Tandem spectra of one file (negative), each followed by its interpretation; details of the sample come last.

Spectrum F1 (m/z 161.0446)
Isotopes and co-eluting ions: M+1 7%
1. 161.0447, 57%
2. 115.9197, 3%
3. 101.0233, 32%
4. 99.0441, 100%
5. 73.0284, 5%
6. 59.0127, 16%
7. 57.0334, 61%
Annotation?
[M-H]- of Meglutol (C6H10O5); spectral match. CC(O)(CC(=O)O)CC(=O)O. RT = 10.2 min CE 30.
Annotated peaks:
161.0447 = C6H9O5- (precursor)
101.0233 = C4H5O3- from *C(C)(O)CC(=O)O
99.0441 = C5H7O2- (loss of CH2O3)
73.0284 = C3H5O2- (loss of C3H4O3)
59.0127 = C2H3O2- acetate or sugar cross-ring ion
57.0334 = C3H5O-

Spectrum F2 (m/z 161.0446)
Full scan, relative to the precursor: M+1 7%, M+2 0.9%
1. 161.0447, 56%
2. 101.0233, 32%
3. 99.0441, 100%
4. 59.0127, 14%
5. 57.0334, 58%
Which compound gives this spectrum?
Ion formula C6H9O5-; adduct and structure open. Class: Fatty Acyls. May be an in-source fragment. RT = 10.3 min CE 30.
Annotated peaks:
161.0447 = C6H9O5- (precursor)
101.0233 = C4H5O3- (loss of C2H4O2)
99.0441 = C5H7O2- (loss of CH2O3)
59.0127 = C2H3O2-
57.0334 = C3H5O-

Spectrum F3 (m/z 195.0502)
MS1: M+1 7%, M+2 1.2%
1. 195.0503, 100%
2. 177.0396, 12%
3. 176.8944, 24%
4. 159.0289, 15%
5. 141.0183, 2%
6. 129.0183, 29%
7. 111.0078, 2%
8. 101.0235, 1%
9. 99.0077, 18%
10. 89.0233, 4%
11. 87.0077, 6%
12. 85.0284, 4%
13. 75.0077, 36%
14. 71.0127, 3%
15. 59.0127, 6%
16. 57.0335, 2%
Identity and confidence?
Tentative: Gluconic acid (C6H12O7, [M-H]-), O=C(O)C(O)C(O)C(O)C(O)CO, or a close isomer. RT = 10.3 min CE 30.
Annotated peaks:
195.0503 = C6H11O7- (precursor)
177.0396 = C6H9O6- (loss of H2O)
159.0289 = C6H7O5- (loss of 2 H2O)
141.0183 = C6H5O4- (loss of 3 H2O)
129.0183 = C5H5O4- (loss of CH6O3)
111.0078 = C5H3O3- (loss of CH8O4)
101.0235 = C4H5O3- (loss of C2H6O4)
99.0077 = C4H3O3- (loss of C2H8O4)
89.0233 = C3H5O3-
87.0077 = C3H3O3-
85.0284 = C4H5O2-
75.0077 = C2H3O3-
71.0127 = C3H3O2-
59.0127 = C2H3O2-
57.0335 = C3H5O-

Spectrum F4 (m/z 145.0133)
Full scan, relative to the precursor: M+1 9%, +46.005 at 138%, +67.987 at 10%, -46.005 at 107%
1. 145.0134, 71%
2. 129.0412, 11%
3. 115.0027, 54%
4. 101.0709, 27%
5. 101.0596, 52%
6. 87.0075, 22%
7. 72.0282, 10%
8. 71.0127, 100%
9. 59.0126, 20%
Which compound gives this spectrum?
Ion formula C5H5O5-; adduct and structure open. RT = 9.9 min CE 30.
Annotated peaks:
145.0134 = C5H5O5- (precursor)
115.0027 = C4H3O4- (loss of CH2O)
87.0075 = C3H3O3- (loss of C2H2O2)
71.0127 = C3H3O2- (loss of C2H2O3)
59.0126 = C2H3O2- (loss of C3H2O3)

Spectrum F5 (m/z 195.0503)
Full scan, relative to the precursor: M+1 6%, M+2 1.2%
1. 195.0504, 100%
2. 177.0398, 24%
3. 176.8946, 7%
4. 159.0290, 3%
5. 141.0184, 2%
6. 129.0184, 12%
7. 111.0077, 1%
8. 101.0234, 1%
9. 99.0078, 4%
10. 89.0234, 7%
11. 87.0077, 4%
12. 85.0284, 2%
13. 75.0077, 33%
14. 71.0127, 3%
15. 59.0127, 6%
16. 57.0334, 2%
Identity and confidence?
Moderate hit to Gluconic acid, O=C(O)C(O)C(O)C(O)C(O)CO; C6H12O7 as [M-H]-. The formula is firmer than the structure. RT = 10.2 min CE 30.
Annotated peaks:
195.0504 = C6H11O7- (precursor)
177.0398 = C6H9O6- (loss of H2O)
159.0290 = C6H7O5- (loss of 2 H2O)
141.0184 = C6H5O4- (loss of 3 H2O)
129.0184 = C5H5O4- (loss of CH6O3)
111.0077 = C5H3O3- (loss of CH8O4)
101.0234 = C4H5O3- (loss of C2H6O4)
99.0078 = C4H3O3- (loss of C2H8O4)
89.0234 = C3H5O3-
87.0077 = C3H3O3-
85.0284 = C4H5O2-
75.0077 = C2H3O3-
71.0127 = C3H3O2-
59.0127 = C2H3O2-
57.0334 = C3H5O-

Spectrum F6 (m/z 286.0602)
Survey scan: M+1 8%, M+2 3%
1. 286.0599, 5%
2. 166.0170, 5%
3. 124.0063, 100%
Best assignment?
C8H16NO8S-; most likely C8H17NO8S as [M-H]-. No structure assigned. RT = 10.4 min CE 30.
Annotated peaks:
286.0599 = C8H16NO8S- (precursor)
166.0170 = C4H8NO4S-
124.0063 = C2H6NO3S-

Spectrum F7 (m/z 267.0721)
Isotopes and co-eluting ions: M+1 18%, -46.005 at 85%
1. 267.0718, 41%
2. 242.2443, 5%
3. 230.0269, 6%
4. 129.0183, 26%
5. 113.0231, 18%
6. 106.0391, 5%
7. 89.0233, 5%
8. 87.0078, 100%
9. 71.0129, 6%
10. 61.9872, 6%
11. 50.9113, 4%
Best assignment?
Ion formula C9H15O9-; adduct and structure open. RT = 10.4 min CE 30.
Annotated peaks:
267.0718 = C9H15O9- (precursor)
129.0183 = C5H5O4-
113.0231 = C5H5O3-
89.0233 = C3H5O3-
87.0078 = C3H3O3-
71.0129 = C3H3O2-

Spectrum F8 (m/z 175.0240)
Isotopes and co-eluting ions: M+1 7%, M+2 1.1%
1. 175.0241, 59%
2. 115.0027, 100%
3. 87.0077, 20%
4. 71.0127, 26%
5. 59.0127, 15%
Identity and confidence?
Neutral formula C6H8O6 ([M-H]-); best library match Ascorbic acid, SMILES O1C(=O)C(O)=C(O)C1C(O)CO. Alternative with the same formula: OCC(O)c1oc(O)c(O)c1O. RT = 9.9 min CE 30.
Annotated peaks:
175.0241 = C6H7O6- (precursor)
115.0027 = C4H3O4- (loss of C2H4O2)
87.0077 = C3H3O3- (loss of C3H4O3)
71.0127 = C3H3O2-
59.0127 = C2H3O2-

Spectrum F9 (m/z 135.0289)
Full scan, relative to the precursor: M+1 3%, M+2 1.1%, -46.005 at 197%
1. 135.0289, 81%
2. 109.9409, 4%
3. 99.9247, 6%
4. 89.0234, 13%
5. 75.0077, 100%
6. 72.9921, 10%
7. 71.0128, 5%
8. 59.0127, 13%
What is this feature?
Ion formula C4H7O5-; adduct and structure open. RT = 10.0 min CE 30.
Annotated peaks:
135.0289 = C4H7O5- (precursor)
89.0234 = C3H5O3- (loss of CH2O2)
75.0077 = C2H3O3- (loss of C2H4O2)
72.9921 = C2HO3- (loss of C2H6O2)
71.0128 = C3H3O2- (loss of CH2O2 + H2O)
59.0127 = C2H3O2- (loss of C2H4O3)

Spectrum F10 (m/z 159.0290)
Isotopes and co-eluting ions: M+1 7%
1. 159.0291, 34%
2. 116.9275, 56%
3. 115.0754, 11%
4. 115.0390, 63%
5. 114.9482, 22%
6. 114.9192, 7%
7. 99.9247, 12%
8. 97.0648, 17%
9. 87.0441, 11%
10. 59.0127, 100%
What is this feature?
Putatively 2-oxoadipate (C6H8O5, [M-H]-): O=C(O)CCCC(=O)C(=O)O No standard was run, so an isomer is possible. RT = 10.4 min CE 30.
Annotated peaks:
159.0291 = C6H7O5- (precursor)
115.0390 = C5H7O3- (loss of CO2)
87.0441 = C4H7O2- from *CCCC(=O)O
59.0127 = C2H3O2- acetate or sugar cross-ring ion

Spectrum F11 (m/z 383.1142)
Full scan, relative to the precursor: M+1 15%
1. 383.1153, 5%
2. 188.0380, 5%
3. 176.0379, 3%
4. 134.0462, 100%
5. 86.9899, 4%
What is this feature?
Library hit: S-adenosylhomocysteine; C14H20N6O5S; [M-H]-; NC(CCSCC1OC(n2cnc3c(N)ncnc32)C(O)C1O)C(=O)O. RT = 10.2 min CE 30.
Annotated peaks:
383.1153 = C14H19N6O5S- (precursor)
188.0380 = C7H10NO3S-
176.0379 = C6H10NO3S-
134.0462 = C5H4N5- deprotonated adenine
86.9899 = C3H3OS-

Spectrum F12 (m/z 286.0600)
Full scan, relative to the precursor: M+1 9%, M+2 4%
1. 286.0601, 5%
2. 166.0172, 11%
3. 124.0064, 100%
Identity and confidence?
C8H16NO8S-; most likely C8H17NO8S as [M-H]-. No structure assigned. RT = 10.4 min CE 30.
Annotated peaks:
286.0601 = C8H16NO8S- (precursor)
166.0172 = C4H8NO4S-
124.0064 = C2H6NO3S-

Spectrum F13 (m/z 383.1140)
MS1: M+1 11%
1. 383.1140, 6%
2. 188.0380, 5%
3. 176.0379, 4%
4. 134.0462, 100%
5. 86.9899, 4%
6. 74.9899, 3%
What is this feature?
C14H20N6O5S, seen as [M-H]-. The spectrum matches S-adenosylhomocysteine, Nc1ncnc2c1ncn2C1OC(CSCCC(N)C(=O)O)C(O)C1O (MSI level 2). RT = 10.3 min CE 30.
Annotated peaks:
383.1140 = C14H19N6O5S- (precursor)
188.0380 = C7H10NO3S-
176.0379 = C6H10NO3S-
134.0462 = C5H4N5- deprotonated adenine
86.9899 = C3H3OS-
74.9899 = C2H3OS-

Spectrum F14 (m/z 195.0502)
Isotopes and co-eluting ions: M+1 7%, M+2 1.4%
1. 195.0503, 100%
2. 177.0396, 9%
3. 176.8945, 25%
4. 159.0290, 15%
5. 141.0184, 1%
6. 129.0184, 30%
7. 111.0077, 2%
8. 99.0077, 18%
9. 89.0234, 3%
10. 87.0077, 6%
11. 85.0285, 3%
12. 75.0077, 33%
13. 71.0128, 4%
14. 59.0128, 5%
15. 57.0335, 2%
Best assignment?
Tentative: Gluconic acid (C6H12O7, [M-H]-), O=C(O)C(O)C(O)C(O)C(O)CO, or a close isomer. RT = 10.4 min CE 30.
Annotated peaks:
195.0503 = C6H11O7- (precursor)
177.0396 = C6H9O6- (loss of H2O)
159.0290 = C6H7O5- (loss of 2 H2O)
141.0184 = C6H5O4- (loss of 3 H2O)
129.0184 = C5H5O4- (loss of CH6O3)
111.0077 = C5H3O3- (loss of CH8O4)
99.0077 = C4H3O3- (loss of C2H8O4)
89.0234 = C3H5O3-
87.0077 = C3H3O3-
85.0285 = C4H5O2-
75.0077 = C2H3O3-
71.0128 = C3H3O2-
59.0128 = C2H3O2-
57.0335 = C3H5O-

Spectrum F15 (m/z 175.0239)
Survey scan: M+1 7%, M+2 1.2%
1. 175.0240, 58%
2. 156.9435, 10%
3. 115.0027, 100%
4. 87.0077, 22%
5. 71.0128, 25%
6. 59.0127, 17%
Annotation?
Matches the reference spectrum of Ascorbic acid. Formula C6H8O6, ion [M-H]-, structure O=C1OC(C(O)CO)C(O)=C1O. The spectrum does not separate it from OCC(O)c1oc(O)c(O)c1O. RT = 10.0 min CE 30.
Annotated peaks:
175.0240 = C6H7O6- (precursor)
115.0027 = C4H3O4- (loss of C2H4O2)
87.0077 = C3H3O3- (loss of C3H4O3)
71.0128 = C3H3O2-
59.0127 = C2H3O2-

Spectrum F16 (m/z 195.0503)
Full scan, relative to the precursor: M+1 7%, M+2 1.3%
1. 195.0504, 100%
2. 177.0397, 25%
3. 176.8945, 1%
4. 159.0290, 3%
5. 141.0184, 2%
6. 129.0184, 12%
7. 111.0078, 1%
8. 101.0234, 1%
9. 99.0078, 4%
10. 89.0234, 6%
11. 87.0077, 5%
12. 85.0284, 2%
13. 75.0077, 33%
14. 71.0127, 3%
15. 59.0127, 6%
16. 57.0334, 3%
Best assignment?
[M-H]- of C6H12O7. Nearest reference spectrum Gluconic acid, C(O)(CO)C(O)C(O)C(O)C(=O)O; the fit is partial, so an isomer is as likely. RT = 10.1 min CE 30.
Annotated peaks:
195.0504 = C6H11O7- (precursor)
177.0397 = C6H9O6- (loss of H2O)
159.0290 = C6H7O5- (loss of 2 H2O)
141.0184 = C6H5O4- (loss of 3 H2O)
129.0184 = C5H5O4- (loss of CH6O3)
111.0078 = C5H3O3- (loss of CH8O4)
101.0234 = C4H5O3- (loss of C2H6O4)
99.0078 = C4H3O3- (loss of C2H8O4)
89.0234 = C3H5O3-
87.0077 = C3H3O3-
85.0284 = C4H5O2-
75.0077 = C2H3O3-
71.0127 = C3H3O2-
59.0127 = C2H3O2-
57.0334 = C3H5O-

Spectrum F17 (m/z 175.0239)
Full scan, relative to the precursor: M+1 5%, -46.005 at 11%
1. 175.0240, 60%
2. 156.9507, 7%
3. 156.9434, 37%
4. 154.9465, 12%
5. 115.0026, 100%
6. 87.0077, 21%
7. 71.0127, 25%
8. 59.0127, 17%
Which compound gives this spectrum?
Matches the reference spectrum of Ascorbic acid. Formula C6H8O6, ion [M-H]-, structure O=C1OC(C(O)CO)C(O)=C1O. Ambiguous: OCC(O)c1oc(O)c(O)c1O fits too. RT = 10.2 min CE 30.
Annotated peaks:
175.0240 = C6H7O6- (precursor)
115.0026 = C4H3O4- (loss of C2H4O2)
87.0077 = C3H3O3- (loss of C3H4O3)
71.0127 = C3H3O2-
59.0127 = C2H3O2-

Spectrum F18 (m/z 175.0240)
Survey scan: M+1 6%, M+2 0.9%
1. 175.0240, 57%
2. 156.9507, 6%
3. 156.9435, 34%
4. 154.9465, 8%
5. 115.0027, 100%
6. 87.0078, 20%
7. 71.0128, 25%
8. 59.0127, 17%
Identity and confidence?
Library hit: Ascorbic acid; C6H8O6; [M-H]-; OC1=C(O)C(C(O)CO)OC1=O. The spectrum does not separate it from OCC(O)c1oc(O)c(O)c1O. RT = 10.0 min CE 30.
Annotated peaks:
175.0240 = C6H7O6- (precursor)
115.0027 = C4H3O4- (loss of C2H4O2)
87.0078 = C3H3O3- (loss of C3H4O3)
71.0128 = C3H3O2-
59.0127 = C2H3O2-

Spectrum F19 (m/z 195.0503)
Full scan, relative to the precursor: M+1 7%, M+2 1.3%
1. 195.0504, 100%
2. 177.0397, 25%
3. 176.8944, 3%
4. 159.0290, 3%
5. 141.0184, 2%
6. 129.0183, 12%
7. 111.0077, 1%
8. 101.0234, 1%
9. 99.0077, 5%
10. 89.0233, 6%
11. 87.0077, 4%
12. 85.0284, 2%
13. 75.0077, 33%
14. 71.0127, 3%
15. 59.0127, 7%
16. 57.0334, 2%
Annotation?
[M-H]- of C6H12O7. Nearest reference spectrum Gluconic acid, C(O)(C(O)C(=O)O)C(O)C(O)CO; the fit is partial, so an isomer is as likely. RT = 10.0 min CE 30.
Annotated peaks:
195.0504 = C6H11O7- (precursor)
177.0397 = C6H9O6- (loss of H2O)
159.0290 = C6H7O5- (loss of 2 H2O)
141.0184 = C6H5O4- (loss of 3 H2O)
129.0183 = C5H5O4- (loss of CH6O3)
111.0077 = C5H3O3- (loss of CH8O4)
101.0234 = C4H5O3- (loss of C2H6O4)
99.0077 = C4H3O3- (loss of C2H8O4)
89.0233 = C3H5O3-
87.0077 = C3H3O3-
85.0284 = C4H5O2-
75.0077 = C2H3O3-
71.0127 = C3H3O2-
59.0127 = C2H3O2-
57.0334 = C3H5O-

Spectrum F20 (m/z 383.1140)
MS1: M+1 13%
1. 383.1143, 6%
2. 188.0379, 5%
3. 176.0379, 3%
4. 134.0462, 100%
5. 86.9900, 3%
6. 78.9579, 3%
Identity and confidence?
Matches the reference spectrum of S-adenosylhomocysteine. Formula C14H20N6O5S, ion [M-H]-, structure Nc1ncnc2c1ncn2C1OC(CSCCC(N)C(=O)O)C(O)C1O. RT = 10.3 min CE 30.
Annotated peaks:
383.1143 = C14H19N6O5S- (precursor)
188.0379 = C7H10NO3S-
176.0379 = C6H10NO3S-
134.0462 = C5H4N5- deprotonated adenine
86.9900 = C3H3OS-

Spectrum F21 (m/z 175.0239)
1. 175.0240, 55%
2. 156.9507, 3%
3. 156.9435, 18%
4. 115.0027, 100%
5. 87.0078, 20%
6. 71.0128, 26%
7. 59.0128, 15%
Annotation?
[M-H]- of Ascorbic acid (C6H8O6); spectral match. C1(=O)OC(C(O)CO)C(O)=C1O Could also be OCC(O)c1oc(O)c(O)c1O. RT = 10.1 min CE 30.
Annotated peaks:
175.0240 = C6H7O6- (precursor)
115.0027 = C4H3O4- (loss of C2H4O2)
87.0078 = C3H3O3- (loss of C3H4O3)
71.0128 = C3H3O2-
59.0128 = C2H3O2-

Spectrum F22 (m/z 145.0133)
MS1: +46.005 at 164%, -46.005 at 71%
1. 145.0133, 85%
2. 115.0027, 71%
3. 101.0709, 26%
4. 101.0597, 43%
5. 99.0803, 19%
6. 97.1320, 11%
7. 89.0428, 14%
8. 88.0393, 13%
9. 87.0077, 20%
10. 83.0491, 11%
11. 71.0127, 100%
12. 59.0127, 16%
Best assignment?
Ion formula C5H5O5-; adduct and structure open. RT = 10.0 min CE 30.
Annotated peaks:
145.0133 = C5H5O5- (precursor)
115.0027 = C4H3O4- (loss of CH2O)
87.0077 = C3H3O3- (loss of C2H2O2)
71.0127 = C3H3O2- (loss of C2H2O3)
59.0127 = C2H3O2- (loss of C3H2O3)

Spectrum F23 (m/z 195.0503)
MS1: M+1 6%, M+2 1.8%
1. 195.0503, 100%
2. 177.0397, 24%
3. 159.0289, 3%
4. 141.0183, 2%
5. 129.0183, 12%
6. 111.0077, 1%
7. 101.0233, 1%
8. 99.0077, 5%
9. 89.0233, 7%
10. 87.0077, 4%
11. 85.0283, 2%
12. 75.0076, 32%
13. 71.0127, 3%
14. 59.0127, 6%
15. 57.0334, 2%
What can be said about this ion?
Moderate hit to Gluconic acid, OC(=O)C(O)C(O)C(O)C(O)CO; C6H12O7 as [M-H]-. The formula is firmer than the structure. RT = 10.1 min CE 30.
Annotated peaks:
195.0503 = C6H11O7- (precursor)
177.0397 = C6H9O6- (loss of H2O)
159.0289 = C6H7O5- (loss of 2 H2O)
141.0183 = C6H5O4- (loss of 3 H2O)
129.0183 = C5H5O4- (loss of CH6O3)
111.0077 = C5H3O3- (loss of CH8O4)
101.0233 = C4H5O3- (loss of C2H6O4)
99.0077 = C4H3O3- (loss of C2H8O4)
89.0233 = C3H5O3-
87.0077 = C3H3O3-
85.0283 = C4H5O2-
75.0076 = C2H3O3-
71.0127 = C3H3O2-
59.0127 = C2H3O2-
57.0334 = C3H5O-

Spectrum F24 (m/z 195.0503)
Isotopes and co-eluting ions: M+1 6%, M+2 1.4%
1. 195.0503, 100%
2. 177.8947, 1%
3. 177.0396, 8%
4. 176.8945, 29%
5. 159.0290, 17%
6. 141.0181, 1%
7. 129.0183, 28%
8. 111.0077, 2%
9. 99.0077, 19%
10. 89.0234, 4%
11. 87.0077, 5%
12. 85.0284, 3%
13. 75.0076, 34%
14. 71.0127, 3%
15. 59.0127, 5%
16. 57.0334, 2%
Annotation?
Tentative: Gluconic acid (C6H12O7, [M-H]-), O=C(O)C(O)C(O)C(O)C(O)CO, or a close isomer. RT = 10.3 min CE 30.
Annotated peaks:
195.0503 = C6H11O7- (precursor)
177.0396 = C6H9O6- (loss of H2O)
159.0290 = C6H7O5- (loss of 2 H2O)
141.0181 = C6H5O4- (loss of 3 H2O)
129.0183 = C5H5O4- (loss of CH6O3)
111.0077 = C5H3O3- (loss of CH8O4)
99.0077 = C4H3O3- (loss of C2H8O4)
89.0234 = C3H5O3-
87.0077 = C3H3O3-
85.0284 = C4H5O2-
75.0076 = C2H3O3-
71.0127 = C3H3O2-
59.0127 = C2H3O2-
57.0334 = C3H5O-

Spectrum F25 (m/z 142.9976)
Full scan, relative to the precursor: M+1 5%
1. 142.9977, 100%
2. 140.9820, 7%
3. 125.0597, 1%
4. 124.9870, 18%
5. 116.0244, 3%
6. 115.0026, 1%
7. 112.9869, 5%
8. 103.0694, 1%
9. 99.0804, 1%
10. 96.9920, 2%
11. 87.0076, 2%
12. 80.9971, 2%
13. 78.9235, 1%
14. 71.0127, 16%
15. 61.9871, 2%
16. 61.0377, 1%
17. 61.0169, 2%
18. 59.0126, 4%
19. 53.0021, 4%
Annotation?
Ion formula C5H3O5-; adduct and structure open. RT = 9.9 min CE 30.
Annotated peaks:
142.9977 = C5H3O5- (precursor)
115.0026 = C4H3O4- (loss of CO)
112.9869 = C4HO4- (loss of CH2O)
96.9920 = C4HO3- (loss of CH2O2)
87.0076 = C3H3O3- (loss of C2O2)
80.9971 = C4HO2- (loss of CH2O3)
71.0127 = C3H3O2- (loss of C2O3)
59.0126 = C2H3O2- (loss of C3O3)
53.0021 = C3HO- (loss of C2H2O4)

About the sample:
Organism or sample type: Mus musculus
MS platform: Thermo Q Exactive HF-X Orbitrap
Extract: acetonitrile/methanol/water 4/4/2
Genotype: wild type
Treatment: fed (control)
Material: Liver
Method: HILIC negative mode
Sample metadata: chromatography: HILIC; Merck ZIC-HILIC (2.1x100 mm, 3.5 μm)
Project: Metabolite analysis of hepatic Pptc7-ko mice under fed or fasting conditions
